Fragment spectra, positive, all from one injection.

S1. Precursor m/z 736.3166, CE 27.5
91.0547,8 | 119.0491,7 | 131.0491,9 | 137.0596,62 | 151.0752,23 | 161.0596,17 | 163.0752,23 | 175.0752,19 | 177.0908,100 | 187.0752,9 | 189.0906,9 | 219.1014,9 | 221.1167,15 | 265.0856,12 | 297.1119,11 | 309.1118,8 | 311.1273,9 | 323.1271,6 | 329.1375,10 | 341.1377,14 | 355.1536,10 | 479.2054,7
Fragments: 177.0908 C11H13O2+, 163.0752 C10H11O2+, 137.0596 C8H9O2+. Ion C36H50NO15+, likely [M+NH4]+ of C36H46O15; structure open. (p = 0.98).

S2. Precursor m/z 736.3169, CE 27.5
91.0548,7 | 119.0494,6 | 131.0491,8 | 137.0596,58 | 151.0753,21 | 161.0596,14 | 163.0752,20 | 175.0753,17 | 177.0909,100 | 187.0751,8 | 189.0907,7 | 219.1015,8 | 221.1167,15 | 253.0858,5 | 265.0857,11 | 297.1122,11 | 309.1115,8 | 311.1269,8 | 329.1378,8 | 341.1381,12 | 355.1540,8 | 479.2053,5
Assigned ions: 177.0909 C11H13O2+, 137.0596 C8H9O2+. Ion C36H50NO15+, likely [M+NH4]+ of C36H46O15; structure open. (p = 0.98).

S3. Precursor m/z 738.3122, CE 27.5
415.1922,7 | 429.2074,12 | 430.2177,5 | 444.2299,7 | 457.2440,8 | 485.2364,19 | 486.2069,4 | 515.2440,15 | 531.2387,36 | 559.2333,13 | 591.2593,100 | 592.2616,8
No annotation.

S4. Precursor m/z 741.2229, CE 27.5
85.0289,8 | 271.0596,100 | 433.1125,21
Fragments: 433.1125 C21H21O10+, 271.0596 C15H11O5+. Ion C33H41O19+, likely [M+H]+ of C33H40O19; structure open. (p = 0.96).

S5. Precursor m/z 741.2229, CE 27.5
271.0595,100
Ion C33H41O19+, likely [M+H]+ of C33H40O19; structure open. (p = 0.96).

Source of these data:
Study organism: Clematis chinensis
Acquired on: Q Exactive
Title: Reference metabolome of Clematis chinensis, several tissues, redundant spectra removed
